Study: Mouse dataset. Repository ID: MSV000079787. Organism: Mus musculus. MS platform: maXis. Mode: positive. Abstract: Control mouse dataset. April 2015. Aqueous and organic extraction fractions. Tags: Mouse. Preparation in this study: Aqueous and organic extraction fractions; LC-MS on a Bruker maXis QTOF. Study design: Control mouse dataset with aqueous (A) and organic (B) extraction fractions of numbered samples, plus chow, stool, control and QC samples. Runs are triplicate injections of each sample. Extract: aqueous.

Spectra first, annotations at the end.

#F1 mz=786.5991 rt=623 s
125.0023|312; 184.0720|9999 (C5H15NO4P+); 185.0753|679; 211.0307|304; 285.0999|322; 319.1921|674; 337.2028|1018; 341.1774|353; 343.2029|357; 386.1694|330; 390.7197|308; 393.2317|1688; 427.1579|384; 430.2047|380; 432.2323|330; 438.9822|366; 455.3231|304; 456.2219|406; 457.2255|621; 464.6624|295; 467.1884|290; 472.1572|295; 479.2195|290; 496.6675|344; 535.5856|290; 598.4741|330; 608.3442|322; 786.5986|857 (precursor)
#F2 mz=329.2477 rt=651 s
95.0862|2995 (C7H11+); 105.0692|3630 (C8H9+); 107.0854|3542 (C8H11+); 117.0705|3745 (C9H9+); 119.0861|4299 (C9H11+); 121.1009|4157 (C9H13+); 129.0689|4792 (C10H9+); 131.0856|8642 (C10H11+); 133.1020|8266 (C10H13+); 143.0875|2854; 145.1005|9999 (C11H13+); 147.1166|6943 (C11H15+); 149.1324|3039 (C11H17+); 157.0981|3330; 159.1166|6362 (C12H15+); 161.1313|6015 (C12H17+); 171.1170|2580 (C13H15+); 173.1322|4336 (C13H17+); 175.1478|3921 (C13H19+); 183.1173|3859 (C14H15+); 185.1318|3823 (C14H17+); 187.1479|4721 (C14H19+); 191.1022|2668; 201.1629|4025 (C15H21+); 205.1210|2890 (C13H17O2+); 215.1805|3630 (C16H23+); 269.2243|2624 (C20H29+); 329.2461|8007 (precursor)
#F3 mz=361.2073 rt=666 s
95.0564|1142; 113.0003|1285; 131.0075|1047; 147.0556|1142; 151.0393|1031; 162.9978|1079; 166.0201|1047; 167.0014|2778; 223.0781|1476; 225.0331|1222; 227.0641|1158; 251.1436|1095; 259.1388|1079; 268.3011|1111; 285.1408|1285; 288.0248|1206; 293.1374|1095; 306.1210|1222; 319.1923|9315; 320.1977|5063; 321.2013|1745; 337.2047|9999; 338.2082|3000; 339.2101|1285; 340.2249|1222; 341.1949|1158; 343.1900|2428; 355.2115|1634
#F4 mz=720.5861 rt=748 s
178.8949|692; 184.0718|9999 (C9H12O4+•); 185.0722|692; 247.0757|819; 269.1034|692; 324.9186|692; 337.8630|734; 357.2024|678 (C15H34O7P+); 378.8328|692; 381.9653|876; 454.9836|777; 457.2194|763; 458.0453|664; 461.2155|720; 461.8270|664; 462.6870|664; 520.2946|692; 530.2151|862; 537.4944|678; 544.8326|791; 550.0247|989; 554.5428|1059; 577.9606|961; 579.3346|805; 582.6590|791; 607.2258|678; 618.0285|734; 687.6808|720
#F5 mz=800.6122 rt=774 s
98.9845|628 (H4O4P+); 99.8577|513; 104.1083|557; 112.1217|575; 125.0024|521; 146.9809|575; 169.9872|513; 184.0722|9999 (C5H15NO4P+); 184.1314|601; 185.0749|1017; 195.0059|530 (C5H8O6P+); 247.2414|548 (C18H31+); 314.2734|486; 322.1477|592; 334.2727|460 (C21H36NO2+); 363.1587|504; 371.4240|619; 374.9688|504; 447.8836|460; 512.8624|495; 538.5098|469; 578.4915|521 (C32H69NO5P+); 586.3636|460; 588.3509|521; 634.5686|521; 661.6689|469; 775.8251|575; 798.6125|478

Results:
F1 (786.5991): Level 3: PC 36:2 | C44H84NO8P | [M+H]+.
F2 (329.2477): Ion formula C22H33O2+; adduct and structure open.
F3 (361.2073): Not annotated.
F4 (720.5861): [M+H]+ of PC O-32:0, C40H82NO7P (rule-based lipid annotation).
F5 (800.6122): Ion formula probably C45H87NO8P+.
